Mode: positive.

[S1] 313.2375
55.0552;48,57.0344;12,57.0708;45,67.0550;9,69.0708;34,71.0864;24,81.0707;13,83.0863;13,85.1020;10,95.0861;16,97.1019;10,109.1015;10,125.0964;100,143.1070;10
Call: Composition C18H33O4+; not identified further. CE 27.5.
Peak assignments: 55.0552: C4H7+; 57.0344: C3H5O+; 57.0708: C4H9+; 67.0550: C5H7+; 69.0708: C5H9+; 71.0864: C5H11+; 81.0707: C6H9+; 83.0863: C6H11+; 85.1020: C6H13+; 95.0861: C7H11+; 97.1019: C7H13+; 109.1015: C8H13+; 125.0964: C8H13O+; 143.1070: C8H15O2+

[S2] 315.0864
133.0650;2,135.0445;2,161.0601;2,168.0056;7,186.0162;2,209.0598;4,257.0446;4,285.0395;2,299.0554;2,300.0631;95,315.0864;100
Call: Level 2: Pectolinarigenin | C17H14O6 | [M+H]+ | COc1ccc(-c2cc(=O)c3c(O)c(OC)c(O)cc3o2)cc1 Alternative with the same formula: Irisolidone (COc1ccc(-c2coc3cc(O)c(OC)c(O)c3c2=O)cc1). (Phenylpropanoids and polyketides > Flavonoids). CE 27.5.
Peak assignments: 133.0650: C9H9O+; 135.0445: C8H7O2+; 257.0446: C14H9O5+ (C3H6O lost); 285.0395: C15H9O6+ (C2H6 lost); 299.0554: C16H11O6+ (CH4 lost); 300.0631: C16H12O6+•; 315.0864: C17H15O6+ (precursor)

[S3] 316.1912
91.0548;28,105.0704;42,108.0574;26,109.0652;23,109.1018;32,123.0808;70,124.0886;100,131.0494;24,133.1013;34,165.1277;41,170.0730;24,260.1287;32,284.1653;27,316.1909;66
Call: Composition C19H26NO3+; not identified further. CE 27.5.
Peak assignments: 91.0548: C7H7+; 105.0704: C8H9+; 108.0574: C7H8O+•; 109.0652: C7H9O+; 109.1018: C8H13+; 123.0808: C8H11O+; 131.0494: C9H7O+; 133.1013: C10H13+; 165.1277: C11H17O+; 170.0730: C12H10O+•; 260.1287: C15H18NO3+ (C4H8 lost); 284.1653: C18H22NO2+ (CH4O lost); 316.1909: C19H26NO3+ (precursor)

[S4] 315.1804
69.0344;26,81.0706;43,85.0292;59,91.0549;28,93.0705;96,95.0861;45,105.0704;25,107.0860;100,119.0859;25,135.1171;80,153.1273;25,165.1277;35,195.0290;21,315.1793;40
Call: Composition C16H27O6+; not identified further. CE 27.5.
Peak assignments: 69.0344: C4H5O+; 81.0706: C6H9+; 85.0292: C4H5O2+; 91.0549: C7H7+; 93.0705: C7H9+; 95.0861: C7H11+; 105.0704: C8H9+; 107.0860: C8H11+; 119.0859: C9H11+; 135.1171: C10H15+; 153.1273: C10H17O+; 165.1277: C11H17O+; 315.1793: C16H27O6+ (precursor)

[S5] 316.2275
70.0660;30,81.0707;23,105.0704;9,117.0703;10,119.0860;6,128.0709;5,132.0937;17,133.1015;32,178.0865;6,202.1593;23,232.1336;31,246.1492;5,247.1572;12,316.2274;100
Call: Composition C20H30NO2+; not identified further. CE 27.5.
Peak assignments: 70.0660: C4H8N+; 81.0707: C6H9+; 105.0704: C8H9+; 117.0703: C9H9+; 119.0860: C9H11+; 128.0709: C6H10NO2+; 132.0937: C10H12+•; 133.1015: C10H13+; 178.0865: C10H12NO2+; 202.1593: C14H20N+; 232.1336: C14H18NO2+ (C6H12 lost); 246.1492: C15H20NO2+ (C5H10 lost); 247.1572: C15H21NO2+•; 316.2274: C20H30NO2+ (precursor)

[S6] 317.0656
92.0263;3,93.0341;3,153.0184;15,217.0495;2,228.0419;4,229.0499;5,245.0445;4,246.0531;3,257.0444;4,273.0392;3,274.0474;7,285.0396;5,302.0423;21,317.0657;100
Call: Composition C16H13O7+; not identified further. Class: Flavonoids. CE 27.5.
Peak assignments: 92.0263: C6H4O+•; 93.0341: C6H5O+; 153.0184: C7H5O4+; 217.0495: C12H9O4+; 228.0419: C13H8O4+•; 229.0499: C13H9O4+ (C3H4O3 lost); 245.0445: C13H9O5+ (C3H4O2 lost); 246.0531: C13H10O5+•; 257.0444: C14H9O5+ (C2H4O2 lost); 273.0392: C14H9O6+ (C2H4O lost); 274.0474: C14H10O6+•; 285.0396: C15H9O6+ (CH4O lost); 302.0423: C15H10O7+•; 317.0657: C16H13O7+ (precursor)

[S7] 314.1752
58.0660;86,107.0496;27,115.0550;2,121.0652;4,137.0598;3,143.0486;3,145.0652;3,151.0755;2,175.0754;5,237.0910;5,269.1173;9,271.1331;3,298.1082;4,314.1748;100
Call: C19H24NO3, seen as [M]+. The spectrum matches Lotusine, Oc1cc2c(cc1OC)C(Cc1ccc(O)cc1)[N+](C)(C)CC2 (MSI level 2). Could also be Magnocurarine (COc1cc2c(cc1O)C(Cc1ccc(O)cc1)[N+](C)(C)CC2). Compound class: Isoquinolines and derivatives. CE 27.5.
Peak assignments: 58.0660: C3H8N+; 107.0496: C7H7O+; 115.0550: C9H7+; 121.0652: C8H9O+; 137.0598: C8H9O2+; 143.0486: C10H7O+; 145.0652: C10H9O+; 151.0755: C9H11O2+; 175.0754: C11H11O2+; 237.0910: C16H13O2+ (C3H11NO lost); 269.1173: C17H17O3+ (C2H7N lost); 271.1331: C17H19O3+ (C2H5N lost); 314.1748: C19H24NO3+ (precursor)

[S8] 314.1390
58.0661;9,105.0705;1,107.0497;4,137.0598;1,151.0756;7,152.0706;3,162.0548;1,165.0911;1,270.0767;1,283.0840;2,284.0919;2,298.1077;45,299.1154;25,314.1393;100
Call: Ion C18H20NO4+, likely [M+H]+ of C18H19NO4; structure open. CE 27.5.
Peak assignments: 58.0661: C3H8N+; 107.0497: C7H7O+; 151.0756: C9H11O2+; 152.0706: C8H10NO2+; 284.0919: C16H14NO4+ (C2H6 lost); 298.1077: C17H16NO4+ (CH4 lost); 299.1154: C17H17NO4+•; 314.1393: C18H20NO4+ (precursor)

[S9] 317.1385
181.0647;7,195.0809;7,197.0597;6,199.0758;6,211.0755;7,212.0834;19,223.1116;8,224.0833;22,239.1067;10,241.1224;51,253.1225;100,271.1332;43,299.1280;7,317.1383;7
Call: Ion C18H21O5+, likely [M+H]+ of C18H20O5; structure open. CE 27.5.
Peak assignments: 181.0647: C13H9O+; 195.0809: C14H11O+; 197.0597: C13H9O2+; 199.0758: C13H11O2+; 211.0755: C14H11O2+; 212.0834: C14H12O2+•; 223.1116: C16H15O+ (C2H6O4 lost); 224.0833: C15H12O2+•; 239.1067: C16H15O2+ (C2H6O3 lost); 241.1224: C16H17O2+ (C2H4O3 lost); 253.1225: C17H17O2+ (CH2O2 + H2O lost); 271.1332: C17H19O3+ (CH2O2 lost); 299.1280: C18H19O4+ (H2O lost); 317.1383: C18H21O5+ (precursor)

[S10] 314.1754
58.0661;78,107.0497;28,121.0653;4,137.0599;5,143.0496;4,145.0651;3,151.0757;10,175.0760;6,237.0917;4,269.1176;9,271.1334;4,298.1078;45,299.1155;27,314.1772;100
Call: Ion C19H24NO3+, likely [M]+ of C19H24NO3; structure open. Class: Isoquinolines and derivatives. CE 27.5.
Peak assignments: 58.0661: C3H8N+; 107.0497: C7H7O+; 121.0653: C8H9O+; 137.0599: C8H9O2+; 143.0496: C10H7O+; 151.0757: C9H11O2+; 175.0760: C11H11O2+; 237.0917: C16H13O2+ (C3H11NO lost); 269.1176: C17H17O3+ (C2H7N lost); 271.1334: C17H19O3+ (C2H5N lost); 314.1772: C19H24NO3+ (precursor)
Possible structures for C19H24NO3 [M]+ (probability): Oblongine, COc1ccc2c(c1O)C(Cc1ccc(O)cc1)[N+](C)(C)CC2: 8%; Lotusine, COc1cc2c(cc1O)CC[N+](C)(C)C2Cc1ccc(O)cc1: 8%; none of these: 84%

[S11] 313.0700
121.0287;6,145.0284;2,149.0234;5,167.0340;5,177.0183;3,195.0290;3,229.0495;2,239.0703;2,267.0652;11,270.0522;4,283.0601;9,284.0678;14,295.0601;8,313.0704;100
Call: Ion C17H13O6+, likely [M+H]+ of C17H12O6; structure open. Class: Flavonoids. CE 27.5.
Peak assignments: 121.0287: C7H5O2+; 145.0284: C9H5O2+; 149.0234: C8H5O3+; 167.0340: C8H7O4+; 177.0183: C9H5O4+; 195.0290: C9H7O5+; 229.0495: C13H9O4+ (C4H4O2 lost); 239.0703: C15H11O3+ (C2H2O3 lost); 267.0652: C16H11O4+ (CH2O2 lost); 270.0522: C15H10O5+•; 283.0601: C16H11O5+ (CH2O lost); 284.0678: C16H12O5+•; 295.0601: C17H11O5+ (H2O lost); 313.0704: C17H13O6+ (precursor)

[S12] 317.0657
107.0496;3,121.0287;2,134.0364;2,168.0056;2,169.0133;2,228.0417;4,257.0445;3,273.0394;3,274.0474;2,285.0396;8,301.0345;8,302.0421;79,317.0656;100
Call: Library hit: 3-O-methylquercetin; C16H12O7; [M+H]+; COc1c(-c2ccc(O)c(O)c2)oc2cc(O)cc(O)c2c1=O. Class: Phenylpropanoids and polyketides / Flavonoids. CE 27.5.
Peak assignments: 257.0445: C14H9O5+ (C2H4O2 lost); 273.0394: C14H9O6+ (C2H4O lost); 285.0396: C15H9O6+ (CH4O lost); 301.0345: C15H9O7+ (CH4 lost); 302.0421: C15H10O7+•; 317.0656: C16H13O7+ (precursor)

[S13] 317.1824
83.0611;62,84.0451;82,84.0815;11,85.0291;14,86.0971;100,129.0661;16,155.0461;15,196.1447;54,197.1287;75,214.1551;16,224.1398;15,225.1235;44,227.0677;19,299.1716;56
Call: Ion C13H25N4O5+, likely [M+H]+ of C13H24N4O5; structure open. Class: Polypeptides. CE 27.5.
Peak assignments: 83.0611: C4H7N2+; 84.0451: C4H6NO+; 84.0815: C5H10N+; 85.0291: C4H5O2+; 86.0971: C5H12N+; 129.0661: C5H9N2O2+; 155.0461: C6H7N2O3+; 196.1447: C10H18N3O+; 197.1287: C10H17N2O2+; 214.1551: C10H20N3O2+; 224.1398: C11H18N3O2+ (C2H7NO3 lost); 225.1235: C11H17N2O3+ (C2H8N2O2 lost); 299.1716: C13H23N4O4+ (H2O lost)
Possible structures for C13H24N4O5 [M+H]+ (probability): Gln-Leu-Gly, CC(C)CC(NC(=O)C(N)CCC(N)=O)C(=O)NCC(=O)O: 30%; none of these: 70%

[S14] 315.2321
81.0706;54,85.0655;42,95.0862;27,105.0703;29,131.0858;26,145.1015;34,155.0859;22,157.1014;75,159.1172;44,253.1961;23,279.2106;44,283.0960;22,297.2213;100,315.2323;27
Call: Composition C21H31O2+; not identified further. Class: Steroids and steroid derivatives. CE 27.5.
Peak assignments: 81.0706: C6H9+; 85.0655: C5H9O+; 95.0862: C7H11+; 105.0703: C8H9+; 131.0858: C10H11+; 145.1015: C11H13+; 155.0859: C12H11+; 157.1014: C12H13+; 159.1172: C12H15+; 253.1961: C19H25+ (C2H6O2 lost); 279.2106: C21H27+ (2 H2O lost); 297.2213: C21H29O+ (H2O lost); 315.2323: C21H31O2+ (precursor)
Possible structures for C21H30O2 [M+H]+ (probability): 7-Dehydropregnenolone, CC(=O)C1CCC2C3=CC=C4CC(O)CCC4(C)C3CCC12C: 35%; none of these: 65%

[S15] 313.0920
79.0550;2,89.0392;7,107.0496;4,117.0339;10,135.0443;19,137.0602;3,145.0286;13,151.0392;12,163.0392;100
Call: Ion C14H17O8+, likely [M+H]+ of C14H16O8; structure open. Class: Cinnamic acids and derivatives. CE 27.5.
Peak assignments: 89.0392: C7H5+; 117.0339: C8H5O+; 135.0443: C8H7O2+; 145.0286: C9H5O2+; 151.0392: C8H7O3+; 163.0392: C9H7O3+

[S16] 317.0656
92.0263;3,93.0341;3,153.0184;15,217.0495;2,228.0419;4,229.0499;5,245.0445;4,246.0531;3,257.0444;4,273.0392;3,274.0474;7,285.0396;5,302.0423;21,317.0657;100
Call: Composition C16H13O7+; not identified further. Class: Flavonoids. CE 27.5.
Peak assignments: 92.0263: C6H4O+•; 93.0341: C6H5O+; 153.0184: C7H5O4+; 217.0495: C12H9O4+; 228.0419: C13H8O4+•; 229.0499: C13H9O4+ (C3H4O3 lost); 245.0445: C13H9O5+ (C3H4O2 lost); 246.0531: C13H10O5+•; 257.0444: C14H9O5+ (C2H4O2 lost); 273.0392: C14H9O6+ (C2H4O lost); 274.0474: C14H10O6+•; 285.0396: C15H9O6+ (CH4O lost); 302.0423: C15H10O7+•; 317.0657: C16H13O7+ (precursor)

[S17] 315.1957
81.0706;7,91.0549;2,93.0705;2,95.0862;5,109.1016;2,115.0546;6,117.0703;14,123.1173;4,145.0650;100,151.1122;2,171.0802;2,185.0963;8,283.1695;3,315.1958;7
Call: Composition C20H27O3+; not identified further. CE 27.5.
Peak assignments: 81.0706: C6H9+; 95.0862: C7H11+; 115.0546: C9H7+; 117.0703: C9H9+; 145.0650: C10H9O+; 185.0963: C13H13O+; 315.1958: C20H27O3+ (precursor)

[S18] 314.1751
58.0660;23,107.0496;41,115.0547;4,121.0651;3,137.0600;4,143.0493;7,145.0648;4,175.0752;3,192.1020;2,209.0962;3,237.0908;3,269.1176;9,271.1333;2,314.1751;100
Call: [M]+ of C19H24NO3: Lotusine, COc1cc2c(cc1O)CC[N+](C)(C)C2Cc1ccc(O)cc1, or an isomer much like it. Class: Isoquinolines and derivatives. CE 27.5.
Peak assignments: 58.0660: C3H8N+; 107.0496: C7H7O+; 115.0547: C9H7+; 121.0651: C8H9O+; 137.0600: C8H9O2+; 143.0493: C10H7O+; 145.0648: C10H9O+; 175.0752: C11H11O2+; 192.1020: C11H14NO2+; 209.0962: C15H13O+; 237.0908: C16H13O2+ (C3H11NO lost); 269.1176: C17H17O3+ (C2H7N lost); 271.1333: C17H19O3+ (C2H5N lost); 314.1751: C19H24NO3+ (precursor)
Possible structures (probability): Lotusine, COc1cc2c(cc1O)CC[N+](C)(C)C2Cc1ccc(O)cc1 as [M]+: 27%; Magnocurarine, COc1cc2c(cc1O)C(Cc1ccc([O-])cc1)[N+](C)(C)CC2 as [M]+: 12%; Oblongine, COc1ccc2c(c1O)C(Cc1ccc(O)cc1)[N+](C)(C)CC2 as [M]+: 8%; none of these: 53%

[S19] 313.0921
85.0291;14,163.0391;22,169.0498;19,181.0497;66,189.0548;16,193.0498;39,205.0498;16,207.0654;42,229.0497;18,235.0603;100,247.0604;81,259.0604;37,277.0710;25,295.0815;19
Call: Composition C14H17O8+; not identified further. CE 27.5.
Peak assignments: 85.0291: C4H5O2+; 163.0391: C9H7O3+; 169.0498: C8H9O4+; 181.0497: C9H9O4+; 189.0548: C11H9O3+; 193.0498: C10H9O4+; 205.0498: C11H9O4+; 207.0654: C11H11O4+; 229.0497: C13H9O4+ (CH8O4 lost); 235.0603: C12H11O5+ (C2H6O3 lost); 247.0604: C13H11O5+ (CH6O3 lost); 259.0604: C14H11O5+ (3 H2O lost); 277.0710: C14H13O6+ (2 H2O lost); 295.0815: C14H15O7+ (H2O lost)

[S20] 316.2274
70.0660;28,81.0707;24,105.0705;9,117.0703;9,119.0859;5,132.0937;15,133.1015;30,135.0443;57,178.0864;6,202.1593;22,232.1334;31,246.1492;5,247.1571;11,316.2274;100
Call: Composition C20H30NO2+; not identified further. CE 27.5.
Peak assignments: 70.0660: C4H8N+; 81.0707: C6H9+; 105.0705: C8H9+; 117.0703: C9H9+; 119.0859: C9H11+; 132.0937: C10H12+•; 133.1015: C10H13+; 135.0443: C8H7O2+; 178.0864: C10H12NO2+; 202.1593: C14H20N+; 232.1334: C14H18NO2+ (C6H12 lost); 246.1492: C15H20NO2+ (C5H10 lost); 247.1571: C15H21NO2+•; 316.2274: C20H30NO2+ (precursor)

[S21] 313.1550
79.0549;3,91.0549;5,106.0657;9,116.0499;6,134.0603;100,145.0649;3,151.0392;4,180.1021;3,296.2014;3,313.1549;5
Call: Ion C18H21N2O3+, likely [M+H]+ of C18H20N2O3; structure open. CE 27.5.
Peak assignments: 91.0549: C7H7+; 106.0657: C7H8N+; 116.0499: C8H6N+; 134.0603: C8H8NO+; 313.1549: C18H21N2O3+ (precursor)
Possible structures for C18H20N2O3 [M+H]+ (probability): [2-oxo-2-(2-phenylethylamino)ethyl] 2-(methylamino)benzoate, CNc1ccccc1C(=O)OCC(=O)NCCc1ccccc1: 30%; none of these: 70%

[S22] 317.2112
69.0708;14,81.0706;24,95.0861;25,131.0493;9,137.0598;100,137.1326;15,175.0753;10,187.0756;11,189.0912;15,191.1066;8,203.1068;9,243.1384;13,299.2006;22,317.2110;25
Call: Composition C20H29O3+; not identified further. CE 27.5.
Peak assignments: 69.0708: C5H9+; 81.0706: C6H9+; 95.0861: C7H11+; 131.0493: C9H7O+; 137.0598: C8H9O2+; 137.1326: C10H17+; 175.0753: C11H11O2+; 187.0756: C12H11O2+; 189.0912: C12H13O2+; 191.1066: C12H15O2+; 203.1068: C13H15O2+; 243.1384: C16H19O2+ (C4H10O lost); 299.2006: C20H27O2+ (H2O lost); 317.2110: C20H29O3+ (precursor)

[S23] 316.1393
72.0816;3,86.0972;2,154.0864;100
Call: Ion C14H22NO7+, likely [M+H]+ of C14H21NO7; structure open. CE 27.5.
Peak assignments: 154.0864: C8H12NO2+

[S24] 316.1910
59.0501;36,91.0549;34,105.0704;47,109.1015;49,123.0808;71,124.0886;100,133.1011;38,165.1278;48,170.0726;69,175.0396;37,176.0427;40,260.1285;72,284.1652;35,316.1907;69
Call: Composition C19H26NO3+; not identified further. CE 27.5.
Peak assignments: 59.0501: C3H7O+; 91.0549: C7H7+; 105.0704: C8H9+; 109.1015: C8H13+; 123.0808: C8H11O+; 133.1011: C10H13+; 165.1278: C11H17O+; 170.0726: C12H10O+•; 175.0396: C10H7O3+; 260.1285: C15H18NO3+ (C4H8 lost); 284.1652: C18H22NO2+ (CH4O lost); 316.1907: C19H26NO3+ (precursor)

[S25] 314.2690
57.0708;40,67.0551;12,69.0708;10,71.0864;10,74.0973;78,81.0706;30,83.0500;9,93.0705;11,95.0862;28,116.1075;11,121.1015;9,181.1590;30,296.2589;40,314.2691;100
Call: Composition C18H36NO3+; not identified further. CE 27.5.
Peak assignments: 57.0708: C4H9+; 67.0551: C5H7+; 69.0708: C5H9+; 71.0864: C5H11+; 74.0973: C4H12N+; 81.0706: C6H9+; 83.0500: C5H7O+; 93.0705: C7H9+; 95.0862: C7H11+; 116.1075: C6H14NO+; 121.1015: C9H13+; 181.1590: C12H21O+; 296.2589: C18H34NO2+ (H2O lost); 314.2691: C18H36NO3+ (precursor)

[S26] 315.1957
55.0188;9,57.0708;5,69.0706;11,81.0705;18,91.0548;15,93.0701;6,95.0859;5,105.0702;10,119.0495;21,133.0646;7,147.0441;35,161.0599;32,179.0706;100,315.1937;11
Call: Composition C20H27O3+; not identified further. Class: Prenol lipids. CE 27.5.
Peak assignments: 55.0188: C3H3O+; 57.0708: C4H9+; 69.0706: C5H9+; 81.0705: C6H9+; 91.0548: C7H7+; 93.0701: C7H9+; 95.0859: C7H11+; 105.0702: C8H9+; 119.0495: C8H7O+; 133.0646: C9H9O+; 147.0441: C9H7O2+; 161.0599: C10H9O2+; 179.0706: C10H11O3+; 315.1937: C20H27O3+ (precursor)

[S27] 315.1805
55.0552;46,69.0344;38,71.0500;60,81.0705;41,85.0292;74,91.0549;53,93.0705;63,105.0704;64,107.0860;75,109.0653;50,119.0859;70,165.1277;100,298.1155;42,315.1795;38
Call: Composition C16H27O6+; not identified further. CE 27.5.
Peak assignments: 55.0552: C4H7+; 69.0344: C4H5O+; 71.0500: C4H7O+; 81.0705: C6H9+; 85.0292: C4H5O2+; 91.0549: C7H7+; 93.0705: C7H9+; 105.0704: C8H9+; 107.0860: C8H11+; 109.0653: C7H9O+; 119.0859: C9H11+; 165.1277: C11H17O+; 315.1795: C16H27O6+ (precursor)

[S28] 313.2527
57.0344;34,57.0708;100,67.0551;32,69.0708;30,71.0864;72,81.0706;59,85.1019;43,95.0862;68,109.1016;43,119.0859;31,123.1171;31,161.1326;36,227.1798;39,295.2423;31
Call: Composition C22H33O+; not identified further. CE 27.5.
Peak assignments: 57.0344: C3H5O+; 57.0708: C4H9+; 67.0551: C5H7+; 69.0708: C5H9+; 71.0864: C5H11+; 81.0706: C6H9+; 85.1019: C6H13+; 95.0862: C7H11+; 109.1016: C8H13+; 119.0859: C9H11+; 123.1171: C9H15+; 161.1326: C12H17+; 227.1798: C17H23+ (C5H10O lost); 295.2423: C22H31+ (H2O lost)

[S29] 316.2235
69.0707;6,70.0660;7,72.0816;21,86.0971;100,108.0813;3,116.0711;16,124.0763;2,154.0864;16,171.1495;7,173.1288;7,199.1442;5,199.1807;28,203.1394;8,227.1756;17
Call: Ion C15H30N3O4+, likely [M+H]+ of C15H29N3O4; structure open. CE 27.5.
Peak assignments: 69.0707: C5H9+; 70.0660: C4H8N+; 72.0816: C4H10N+; 86.0971: C5H12N+; 116.0711: C5H10NO2+; 154.0864: C8H12NO2+; 171.1495: C9H19N2O+; 173.1288: C8H17N2O2+; 199.1442: C10H19N2O2+; 199.1807: C11H23N2O+; 203.1394: C9H19N2O3+; 227.1756: C12H23N2O2+ (C3H7NO2 lost)

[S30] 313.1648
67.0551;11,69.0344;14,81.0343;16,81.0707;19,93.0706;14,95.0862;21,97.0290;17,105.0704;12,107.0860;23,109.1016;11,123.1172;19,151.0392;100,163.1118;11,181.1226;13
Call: Ion C16H25O6+, likely [M+H]+ of C16H24O6; structure open. CE 27.5.
Peak assignments: 67.0551: C5H7+; 69.0344: C4H5O+; 81.0343: C5H5O+; 81.0707: C6H9+; 93.0706: C7H9+; 95.0862: C7H11+; 97.0290: C5H5O2+; 105.0704: C8H9+; 107.0860: C8H11+; 109.1016: C8H13+; 123.1172: C9H15+; 151.0392: C8H7O3+; 163.1118: C11H15O+; 181.1226: C11H17O2+

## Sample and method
Species named by the depositors: Zanthoxylum armatum
Acquired on: Q Exactive
Title: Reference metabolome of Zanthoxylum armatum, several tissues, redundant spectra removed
